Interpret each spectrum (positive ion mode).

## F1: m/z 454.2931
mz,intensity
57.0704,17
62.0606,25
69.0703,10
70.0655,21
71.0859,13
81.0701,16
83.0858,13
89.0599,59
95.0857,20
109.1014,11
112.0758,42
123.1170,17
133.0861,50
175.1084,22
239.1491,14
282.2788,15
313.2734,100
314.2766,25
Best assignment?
LPE 16:0, C21H44NO7P, [M+H]+; lysophosphatidylethanolamine by its class-specific fragments. tR 4.1 min.
Annotated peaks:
57.0704: C4H9+
62.0606: C2H8NO+
69.0703: C5H9+
70.0655: C4H8N+
71.0859: C5H11+
81.0701: C6H9+
83.0858: C6H11+
89.0599: C4H9O2+
95.0857: C7H11+
109.1014: C8H13+
112.0758: C6H10NO+
123.1170: C9H15+
133.0861: C6H13O3+
282.2788: C18H36NO+
313.2734: C19H37O3+

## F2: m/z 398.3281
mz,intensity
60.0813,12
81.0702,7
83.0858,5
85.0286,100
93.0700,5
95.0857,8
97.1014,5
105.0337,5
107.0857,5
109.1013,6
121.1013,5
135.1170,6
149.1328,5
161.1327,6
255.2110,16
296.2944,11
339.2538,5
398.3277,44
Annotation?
Level 3: CAR 16:1 | C23H43NO4 | [M+H]+. Double-bond position and branching are not determined. tR 4.1 min.
Annotated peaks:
60.0813: C3H10N+
81.0702: C6H9+
83.0858: C6H11+
85.0286: C4H5O2+
93.0700: C7H9+
95.0857: C7H11+
97.1014: C7H13+
105.0337: C7H5O+
107.0857: C8H11+
109.1013: C8H13+
121.1013: C9H13+
135.1170: C10H15+
149.1328: C11H17+
161.1327: C12H17+
296.2944: C19H38NO+
339.2538: C20H35O4+ (loss of C3H9N)
398.3277: C23H44NO4+ precursor

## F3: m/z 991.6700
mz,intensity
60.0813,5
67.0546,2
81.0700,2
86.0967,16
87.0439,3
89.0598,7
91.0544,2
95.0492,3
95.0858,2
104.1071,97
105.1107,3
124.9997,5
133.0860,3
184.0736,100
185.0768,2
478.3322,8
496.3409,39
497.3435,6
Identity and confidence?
Ion formula C48H101N2O14P2+; adduct and structure open. Class: Glycerophospholipids. tR 4.1 min.
Annotated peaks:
60.0813: C3H10N+
86.0967: C5H12N+
104.1071: C5H14NO+
124.9997: C2H6O4P+
184.0736: C5H15NO4P+

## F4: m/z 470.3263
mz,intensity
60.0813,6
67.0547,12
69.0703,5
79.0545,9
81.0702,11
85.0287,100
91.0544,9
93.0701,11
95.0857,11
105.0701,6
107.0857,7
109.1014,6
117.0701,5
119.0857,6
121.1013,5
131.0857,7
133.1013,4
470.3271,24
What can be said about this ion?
Ion formula C29H44NO4+; adduct and structure open. tR 4.1 min.
Annotated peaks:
60.0813: C3H10N+
67.0547: C5H7+
69.0703: C5H9+
79.0545: C6H7+
81.0702: C6H9+
85.0287: C4H5O2+
91.0544: C7H7+
93.0701: C7H9+
95.0857: C7H11+
105.0701: C8H9+
107.0857: C8H11+
109.1014: C8H13+
117.0701: C9H9+
119.0857: C9H11+
121.1013: C9H13+
131.0857: C10H11+
470.3271: C29H44NO4+ precursor

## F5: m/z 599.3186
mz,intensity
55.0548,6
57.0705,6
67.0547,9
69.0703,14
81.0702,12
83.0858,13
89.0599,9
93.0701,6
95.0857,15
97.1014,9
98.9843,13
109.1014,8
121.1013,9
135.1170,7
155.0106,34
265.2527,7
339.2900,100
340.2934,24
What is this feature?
Lipid LPI 18:1 (C27H51O12P, [M+H]+); chains and positions are not fixed. tR 4.1 min.
Annotated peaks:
55.0548: C4H7+
57.0705: C4H9+
67.0547: C5H7+
69.0703: C5H9+
81.0702: C6H9+
83.0858: C6H11+
89.0599: C4H9O2+
93.0701: C7H9+
95.0857: C7H11+
97.1014: C7H13+
98.9843: H4O4P+
109.1014: C8H13+
121.1013: C9H13+
135.1170: C10H15+
155.0106: C3H8O5P+
265.2527: C18H33O+
339.2900: C21H39O3+

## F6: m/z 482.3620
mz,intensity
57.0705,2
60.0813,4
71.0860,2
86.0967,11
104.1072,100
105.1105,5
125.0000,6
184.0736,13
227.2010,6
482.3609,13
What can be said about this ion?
Lipid LPC O-16:0 (C24H52NO6P, [M+H]+), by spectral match. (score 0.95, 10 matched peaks). tR 4.2 min.
Annotated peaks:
57.0705: C4H9+
60.0813: C3H10N+
71.0860: C5H11+
86.0967: C5H12N+
104.1072: C5H14NO+
125.0000: C2H6O4P+
184.0736: C5H15NO4P+
482.3609: C24H53NO6P+ precursor

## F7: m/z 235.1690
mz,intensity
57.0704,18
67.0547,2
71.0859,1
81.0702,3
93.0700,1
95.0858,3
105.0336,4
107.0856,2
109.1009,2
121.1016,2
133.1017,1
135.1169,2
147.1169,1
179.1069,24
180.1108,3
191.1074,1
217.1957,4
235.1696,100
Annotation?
C15H23O2+; most likely C15H22O2 as [M+H]+. No structure assigned. tR 4.2 min.
Structure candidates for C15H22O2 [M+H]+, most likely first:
0.22 3,5-Ditert-butyl-4-hydroxybenzaldehyde, CC(C)(C)c1cc(C=O)cc(C(C)(C)C)c1O
0.13 3,5-Di-tert-butylsalicylaldehyde, CC(C)(C)c1cc(C=O)c(O)c(C(C)(C)C)c1
0.04 3,5-Di-tert-butylbenzoic acid, CC(C)(C)c1cc(C(=O)O)cc(C(C)(C)C)c1
0.61 something else
Annotated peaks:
57.0704: C4H9+
67.0547: C5H7+
71.0859: C5H11+
81.0702: C6H9+
93.0700: C7H9+
95.0858: C7H11+
105.0336: C7H5O+
107.0856: C8H11+
109.1009: C8H13+
121.1016: C9H13+
133.1017: C10H13+
135.1169: C10H15+
147.1169: C11H15+ (loss of C4H8O2)
179.1069: C11H15O2+ (loss of C4H8)
191.1074: C12H15O2+ (loss of C3H8)
235.1696: C15H23O2+ precursor

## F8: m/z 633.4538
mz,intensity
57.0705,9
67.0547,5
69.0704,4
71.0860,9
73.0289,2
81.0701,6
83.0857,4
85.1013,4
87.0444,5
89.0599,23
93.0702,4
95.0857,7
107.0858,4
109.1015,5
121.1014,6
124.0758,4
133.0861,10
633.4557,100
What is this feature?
C32H66NaO10+; most likely C32H66O10 as [M+Na]+. No structure assigned. This ion alone may not settle the call. tR 4.9 min.
Annotated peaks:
57.0705: C4H9+
67.0547: C5H7+
69.0704: C5H9+
71.0860: C5H11+
73.0289: C3H5O2+
81.0701: C6H9+
83.0857: C6H11+
85.1013: C6H13+
87.0444: C4H7O2+
89.0599: C4H9O2+
93.0702: C7H9+
95.0857: C7H11+
107.0858: C8H11+
109.1015: C8H13+
121.1014: C9H13+
133.0861: C6H13O3+
633.4557: C32H66NaO10+ precursor

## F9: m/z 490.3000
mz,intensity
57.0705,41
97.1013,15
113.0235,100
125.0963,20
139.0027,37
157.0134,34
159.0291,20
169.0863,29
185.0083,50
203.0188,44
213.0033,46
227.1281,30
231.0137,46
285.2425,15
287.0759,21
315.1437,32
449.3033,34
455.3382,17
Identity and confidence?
C24H44NO9+; most likely C24H40O9 as [M+NH4]+. No structure assigned. tR 5.0 min.
Annotated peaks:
57.0705: C4H9+
97.1013: C7H13+
113.0235: C5H5O3+
125.0963: C8H13O+
157.0134: C6H5O5+
159.0291: C6H7O5+
169.0863: C9H13O3+
185.0083: C7H5O6+
203.0188: C7H7O7+
213.0033: C8H5O7+
227.1281: C12H19O4+
231.0137: C8H7O8+
285.2425: C17H33O3+
315.1437: C15H23O7+

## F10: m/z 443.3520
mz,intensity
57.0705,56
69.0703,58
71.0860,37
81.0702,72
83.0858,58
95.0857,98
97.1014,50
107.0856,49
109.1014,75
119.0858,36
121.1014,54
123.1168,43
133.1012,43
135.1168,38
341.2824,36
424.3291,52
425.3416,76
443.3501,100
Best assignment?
C29H47O3+; most likely C29H46O3 as [M+H]+. No structure assigned. tR 5.2 min.
Annotated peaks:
57.0705: C4H9+
69.0703: C5H9+
71.0860: C5H11+
81.0702: C6H9+
83.0858: C6H11+
95.0857: C7H11+
97.1014: C7H13+
107.0856: C8H11+
109.1014: C8H13+
119.0858: C9H11+
121.1014: C9H13+
123.1168: C9H15+
133.1012: C10H13+
135.1168: C10H15+
341.2824: C24H37O+
425.3416: C29H45O2+ (loss of H2O)
443.3501: C29H47O3+ precursor

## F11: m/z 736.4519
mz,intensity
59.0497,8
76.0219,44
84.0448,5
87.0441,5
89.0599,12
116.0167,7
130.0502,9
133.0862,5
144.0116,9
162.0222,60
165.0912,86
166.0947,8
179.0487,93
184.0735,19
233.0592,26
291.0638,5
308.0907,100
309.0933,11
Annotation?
Ion formula C39H66N3O8S+; adduct and structure open. tR 5.2 min.
Annotated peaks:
59.0497: C3H7O+
76.0219: C2H6NS+
84.0448: C4H6NO+
87.0441: C4H7O2+
116.0167: C4H6NOS+
130.0502: C5H8NO3+
144.0116: C5H6NO2S+
162.0222: C5H8NO3S+
165.0912: C10H13O2+
184.0735: C9H12O4+•
291.0638: C10H15N2O6S+

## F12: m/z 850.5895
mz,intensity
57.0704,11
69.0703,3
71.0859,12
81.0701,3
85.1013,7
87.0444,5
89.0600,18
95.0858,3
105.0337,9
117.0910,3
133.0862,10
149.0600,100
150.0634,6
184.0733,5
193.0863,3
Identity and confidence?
Ion formula C42H85NNaO14+; adduct and structure open. This ion alone may not settle the call. tR 5.3 min.
Annotated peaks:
57.0704: C4H9+
71.0859: C5H11+
85.1013: C6H13+
87.0444: C4H7O2+
89.0600: C4H9O2+
105.0337: C7H5O+
133.0862: C6H13O3+
149.0600: C9H9O2+

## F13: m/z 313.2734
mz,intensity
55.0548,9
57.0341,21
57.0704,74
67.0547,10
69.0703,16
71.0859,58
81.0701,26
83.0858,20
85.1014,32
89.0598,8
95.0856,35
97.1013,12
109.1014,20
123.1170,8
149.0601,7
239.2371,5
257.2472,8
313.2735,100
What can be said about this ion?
Ion formula C19H37O3+; adduct and structure open. tR 5.3 min.
Annotated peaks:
55.0548: C4H7+
57.0341: C3H5O+
57.0704: C4H9+
67.0547: C5H7+
69.0703: C5H9+
71.0859: C5H11+
81.0701: C6H9+
83.0858: C6H11+
85.1014: C6H13+
95.0856: C7H11+
97.1013: C7H13+
109.1014: C8H13+
123.1170: C9H15+
239.2371: C16H31O+ (loss of C3H6O2)
257.2472: C16H33O2+ (loss of C3H4O)
313.2735: C19H37O3+ precursor

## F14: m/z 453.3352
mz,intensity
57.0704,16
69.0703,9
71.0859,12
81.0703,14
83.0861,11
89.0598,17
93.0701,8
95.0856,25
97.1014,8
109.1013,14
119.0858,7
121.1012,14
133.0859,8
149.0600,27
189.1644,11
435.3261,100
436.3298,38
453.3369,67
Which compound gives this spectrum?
Ion formula C30H45O3+; adduct and structure open. tR 5.4 min.
Annotated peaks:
57.0704: C4H9+
69.0703: C5H9+
71.0859: C5H11+
81.0703: C6H9+
83.0861: C6H11+
93.0701: C7H9+
95.0856: C7H11+
97.1014: C7H13+
109.1013: C8H13+
119.0858: C9H11+
121.1012: C9H13+
149.0600: C9H9O2+
189.1644: C14H21+
435.3261: C30H43O2+ (loss of H2O)
453.3369: C30H45O3+ precursor

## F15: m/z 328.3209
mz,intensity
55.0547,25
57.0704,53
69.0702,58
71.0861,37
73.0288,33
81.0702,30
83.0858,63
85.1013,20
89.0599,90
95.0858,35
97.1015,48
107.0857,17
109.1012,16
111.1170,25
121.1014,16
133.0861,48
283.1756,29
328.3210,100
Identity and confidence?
Ion formula C20H42NO2+; adduct and structure open. tR 5.4 min.
Annotated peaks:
55.0547: C4H7+
57.0704: C4H9+
69.0702: C5H9+
71.0861: C5H11+
73.0288: C3H5O2+
81.0702: C6H9+
83.0858: C6H11+
85.1013: C6H13+
95.0858: C7H11+
97.1015: C7H13+
107.0857: C8H11+
109.1012: C8H13+
111.1170: C8H15+
121.1014: C9H13+
328.3210: C20H42NO2+ precursor

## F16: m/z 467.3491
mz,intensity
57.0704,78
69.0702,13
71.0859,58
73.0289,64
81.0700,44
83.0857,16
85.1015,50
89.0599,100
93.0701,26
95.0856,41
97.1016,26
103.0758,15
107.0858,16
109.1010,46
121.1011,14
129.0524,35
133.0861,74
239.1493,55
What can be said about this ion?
Ion formula C29H48NaO3+; adduct and structure open. This ion alone may not settle the call. tR 5.5 min.
Annotated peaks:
57.0704: C4H9+
69.0702: C5H9+
71.0859: C5H11+
73.0289: C3H5O2+
81.0700: C6H9+
83.0857: C6H11+
85.1015: C6H13+
93.0701: C7H9+
95.0856: C7H11+
97.1016: C7H13+
103.0758: C5H11O2+
107.0858: C8H11+
109.1010: C8H13+
121.1011: C9H13+
129.0524: C4H10NaO3+

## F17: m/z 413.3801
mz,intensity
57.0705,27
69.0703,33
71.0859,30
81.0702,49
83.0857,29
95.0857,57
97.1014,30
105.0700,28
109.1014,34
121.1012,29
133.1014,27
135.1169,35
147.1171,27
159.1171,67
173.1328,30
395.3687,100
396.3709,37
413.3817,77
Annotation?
Formula only (level 4): ion C29H49O+; adduct uncertain. tR 5.5 min.
Annotated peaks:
57.0705: C4H9+
69.0703: C5H9+
71.0859: C5H11+
81.0702: C6H9+
83.0857: C6H11+
95.0857: C7H11+
97.1014: C7H13+
105.0700: C8H9+
109.1014: C8H13+
121.1012: C9H13+
133.1014: C10H13+
135.1169: C10H15+
147.1171: C11H15+
159.1171: C12H15+
173.1328: C13H17+
395.3687: C29H47+ (loss of H2O)
413.3817: C29H49O+ precursor

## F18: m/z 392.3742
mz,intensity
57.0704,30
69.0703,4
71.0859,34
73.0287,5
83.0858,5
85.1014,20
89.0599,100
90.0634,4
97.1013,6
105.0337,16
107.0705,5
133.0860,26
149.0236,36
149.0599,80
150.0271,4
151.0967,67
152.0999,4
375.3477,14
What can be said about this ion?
C22H50NO4+; most likely C22H46O4 as [M+NH4]+. No structure assigned. tR 5.5 min.
Structure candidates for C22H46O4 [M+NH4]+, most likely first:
0.52 2-[2-(2-hexadecoxyethoxy)ethoxy]ethanol, CCCCCCCCCCCCCCCCOCCOCCOCCO
0.04 2-[2-[2-(2-hexyldecoxy)ethoxy]ethoxy]ethanol, CCCCCCCCC(CCCCCC)COCCOCCOCCO
0.03 CC(C)CCCCCCCCCCCCCOCCOCCOCCO (in silico)
0.41 something else
Annotated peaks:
57.0704: C4H9+
69.0703: C5H9+
71.0859: C5H11+
73.0287: C3H5O2+
83.0858: C6H11+
85.1014: C6H13+
97.1013: C7H13+
107.0705: C4H11O3+
151.0967: C6H15O4+
375.3477: C22H47O4+ (loss of NH3)

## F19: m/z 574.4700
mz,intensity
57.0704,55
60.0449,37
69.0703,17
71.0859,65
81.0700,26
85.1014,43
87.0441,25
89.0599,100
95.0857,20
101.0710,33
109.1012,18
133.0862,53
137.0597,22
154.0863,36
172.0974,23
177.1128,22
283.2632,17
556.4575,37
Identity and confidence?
Formula C32H63NO7 ([M+H]+), rings plus double bonds: 2. No structure assigned. tR 5.6 min.
Annotated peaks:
57.0704: C4H9+
60.0449: C2H6NO+
69.0703: C5H9+
71.0859: C5H11+
81.0700: C6H9+
85.1014: C6H13+
87.0441: C4H7O2+
95.0857: C7H11+
109.1012: C8H13+
137.0597: C8H9O2+
154.0863: C8H12NO2+
172.0974: C8H14NO3+
283.2632: C18H35O2+
556.4575: C32H62NO6+ (loss of H2O)

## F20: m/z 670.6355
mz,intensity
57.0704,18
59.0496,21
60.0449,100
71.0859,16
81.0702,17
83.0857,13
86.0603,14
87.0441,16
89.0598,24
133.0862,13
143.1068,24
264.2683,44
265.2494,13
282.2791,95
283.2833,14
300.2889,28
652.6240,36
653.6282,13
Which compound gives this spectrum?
C41H84NO5+; most likely C41H83NO5 as [M+H]+. No structure assigned. Class: Sphingolipids. tR 5.6 min.
Annotated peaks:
57.0704: C4H9+
59.0496: C3H7O+
60.0449: C2H6NO+
71.0859: C5H11+
81.0702: C6H9+
83.0857: C6H11+
86.0603: C4H8NO+
87.0441: C4H7O2+
143.1068: C8H15O2+
264.2683: C18H34N+
282.2791: C18H36NO+
300.2889: C18H38NO2+
652.6240: C41H82NO4+ (loss of H2O)

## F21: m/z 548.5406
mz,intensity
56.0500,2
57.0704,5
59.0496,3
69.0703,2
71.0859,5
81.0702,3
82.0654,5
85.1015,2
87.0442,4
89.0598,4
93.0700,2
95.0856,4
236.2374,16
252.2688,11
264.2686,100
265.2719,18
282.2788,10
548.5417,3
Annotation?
Lipid: Cer 18:1;O2/18:0 (C36H71NO3, [M+H-H2O]+). tR 5.6 min.
Annotated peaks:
57.0704: C4H9+
71.0859: C5H11+
82.0654: C5H8N+
236.2374: C16H30N+
252.2688: C17H34N+
264.2686: C18H34N+
282.2788: C18H36NO+
548.5417: C36H70NO2+ precursor

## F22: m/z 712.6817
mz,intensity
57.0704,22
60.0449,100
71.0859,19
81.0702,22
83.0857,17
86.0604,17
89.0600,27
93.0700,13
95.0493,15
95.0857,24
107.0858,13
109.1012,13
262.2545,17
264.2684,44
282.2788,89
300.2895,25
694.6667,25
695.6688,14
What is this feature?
C44H90NO5+; most likely C44H89NO5 as [M+H]+. No structure assigned. tR 5.8 min.
Annotated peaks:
57.0704: C4H9+
60.0449: C2H6NO+
71.0859: C5H11+
81.0702: C6H9+
83.0857: C6H11+
86.0604: C4H8NO+
93.0700: C7H9+
95.0493: C6H7O+
95.0857: C7H11+
107.0858: C8H11+
109.1012: C8H13+
262.2545: C18H32N+
264.2684: C18H34N+
282.2788: C18H36NO+
300.2895: C18H38NO2+

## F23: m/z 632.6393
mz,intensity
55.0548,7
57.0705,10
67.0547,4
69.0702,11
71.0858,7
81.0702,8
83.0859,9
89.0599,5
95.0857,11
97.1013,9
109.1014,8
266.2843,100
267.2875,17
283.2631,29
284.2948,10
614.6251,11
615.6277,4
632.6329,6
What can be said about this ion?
Ion formula C42H82NO2+; adduct and structure open. tR 5.8 min.
Structure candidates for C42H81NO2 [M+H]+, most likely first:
0.16 N-[(E,2S,3R)-3-hydroxyoctadec-4-en-2-yl]tetracos-15-enamide, CCCCCCCCC=CCCCCCCCCCCCCCC(=O)NC(C)C(O)C=CCCCCCCCCCCCCC
0.84 something else
Annotated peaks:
55.0548: C4H7+
57.0705: C4H9+
67.0547: C5H7+
69.0702: C5H9+
71.0858: C5H11+
81.0702: C6H9+
83.0859: C6H11+
95.0857: C7H11+
97.1013: C7H13+
109.1014: C8H13+
266.2843: C18H36N+
283.2631: C18H35O2+
284.2948: C18H38NO+
614.6251: C42H80NO+ (loss of H2O)
632.6329: C42H82NO2+ precursor

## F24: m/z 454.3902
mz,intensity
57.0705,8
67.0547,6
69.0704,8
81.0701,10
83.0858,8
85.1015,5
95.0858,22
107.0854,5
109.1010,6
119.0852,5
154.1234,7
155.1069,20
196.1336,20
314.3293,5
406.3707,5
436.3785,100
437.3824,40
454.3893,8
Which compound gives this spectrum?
Ion formula C27H52NO4+; adduct and structure open. tR 5.9 min.
Annotated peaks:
57.0705: C4H9+
67.0547: C5H7+
69.0704: C5H9+
81.0701: C6H9+
83.0858: C6H11+
85.1015: C6H13+
95.0858: C7H11+
107.0854: C8H11+
109.1010: C8H13+
119.0852: C9H11+
154.1234: C9H16NO+
155.1069: C9H15O2+
196.1336: C11H18NO2+
406.3707: C26H48NO2+ (loss of CH4O2)
436.3785: C27H50NO3+ (loss of H2O)
454.3893: C27H52NO4+ precursor

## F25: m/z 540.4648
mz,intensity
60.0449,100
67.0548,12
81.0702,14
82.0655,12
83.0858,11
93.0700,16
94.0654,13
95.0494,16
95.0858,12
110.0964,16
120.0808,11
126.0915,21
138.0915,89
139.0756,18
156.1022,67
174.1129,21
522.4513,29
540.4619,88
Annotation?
Ion formula probably C32H62NO5+. This ion alone may not settle the call. tR 5.9 min.
Annotated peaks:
67.0548: C5H7+
81.0702: C6H9+
83.0858: C6H11+
93.0700: C7H9+
95.0494: C6H7O+
95.0858: C7H11+
139.0756: C8H11O2+
156.1022: C8H14NO2+
174.1129: C8H16NO3+
522.4513: C32H60NO4+ (loss of H2O)
540.4619: C32H62NO5+ precursor

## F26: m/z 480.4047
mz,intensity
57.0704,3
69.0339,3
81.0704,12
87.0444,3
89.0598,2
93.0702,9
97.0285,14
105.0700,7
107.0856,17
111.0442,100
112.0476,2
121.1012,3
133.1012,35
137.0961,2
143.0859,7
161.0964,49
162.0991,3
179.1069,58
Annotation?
C29H54NO4+; most likely C29H50O4 as [M+NH4]+. No structure assigned. tR 6.0 min.
Annotated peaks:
81.0704: C6H9+
93.0702: C7H9+
97.0285: C5H5O2+
105.0700: C8H9+
107.0856: C8H11+
111.0442: C6H7O2+
133.1012: C10H13+
143.0859: C11H11+
161.0964: C11H13O+
179.1069: C11H15O2+

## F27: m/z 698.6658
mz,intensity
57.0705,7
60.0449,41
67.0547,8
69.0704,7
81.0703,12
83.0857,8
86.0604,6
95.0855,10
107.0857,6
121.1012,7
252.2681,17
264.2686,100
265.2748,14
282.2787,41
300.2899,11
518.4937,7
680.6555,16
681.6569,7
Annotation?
Ion formula C43H88NO5+; adduct and structure open. tR 6.0 min.
Annotated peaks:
57.0705: C4H9+
60.0449: C2H6NO+
67.0547: C5H7+
69.0704: C5H9+
81.0703: C6H9+
83.0857: C6H11+
86.0604: C4H8NO+
95.0855: C7H11+
107.0857: C8H11+
121.1012: C9H13+
252.2681: C17H34N+
264.2686: C18H34N+
282.2787: C18H36NO+
300.2899: C18H38NO2+
680.6555: C43H86NO4+ (loss of H2O)

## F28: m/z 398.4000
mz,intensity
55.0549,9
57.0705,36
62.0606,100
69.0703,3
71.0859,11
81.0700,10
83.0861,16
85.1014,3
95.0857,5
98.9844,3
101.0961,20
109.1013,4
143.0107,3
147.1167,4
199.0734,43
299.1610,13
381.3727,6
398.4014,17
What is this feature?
N-acylethanolamine; NAE 23:0; C25H51NO2; [M+H]+. tR 6.1 min.
Annotated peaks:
55.0549: C4H7+
57.0705: C4H9+
62.0606: C2H8NO+
71.0859: C5H11+
81.0700: C6H9+
83.0861: C6H11+
95.0857: C7H11+
101.0961: C6H13O+
109.1013: C8H13+
381.3727: C25H49O2+ (loss of NH3)
398.4014: C25H52NO2+ precursor

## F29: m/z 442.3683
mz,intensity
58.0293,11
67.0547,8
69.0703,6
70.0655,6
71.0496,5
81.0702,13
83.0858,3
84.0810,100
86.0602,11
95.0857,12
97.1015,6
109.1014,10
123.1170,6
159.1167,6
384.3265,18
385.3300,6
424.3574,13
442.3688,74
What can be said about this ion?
C29H48NO2+; most likely C29H47NO2 as [M+H]+. No structure assigned. tR 6.2 min.
Structure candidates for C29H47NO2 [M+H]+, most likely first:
0.15 COC1CCC2(C)C(CCC3C4CCC5(CC(C)=C4CC32)OC2CC(C)CNC2C5C)C1
0.10 CC(CC1CCCCN(C)C1=O)C1CCC2C3CC=C4CC(O)CCC4(C)C3CCC12C
0.06 CCN1CCCC(CC(C)C2CCC3C4CC=C5CC(O)CCC5(C)C4CCC23C)C1=O
0.04 CC1=C2CC3C(CCC4CC(C)CCC43C)C2CCC2(C1)OC1CC(C)CN(O)C1C2C
0.03 CC(=O)OC1CCC2(C)C(=CCC3C2CCC2(C)C(C(C)C4CCC(C)CN4)CCC32)C1 (in silico)
0.62 something else
Annotated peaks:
58.0293: C2H4NO+
67.0547: C5H7+
69.0703: C5H9+
70.0655: C4H8N+
71.0496: C4H7O+
81.0702: C6H9+
84.0810: C5H10N+
86.0602: C4H8NO+
95.0857: C7H11+
97.1015: C7H13+
109.1014: C8H13+
123.1170: C9H15+
159.1167: C12H15+
384.3265: C26H42NO+ (loss of C3H6O)
424.3574: C29H46NO+ (loss of H2O)
442.3688: C29H48NO2+ precursor

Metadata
Organism or sample type: Homo sapiens
Instrument: Q Exactive
Time: day 5
Method: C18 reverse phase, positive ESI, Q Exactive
Extract: ethanol-water (9:1)
Material: feces
Repository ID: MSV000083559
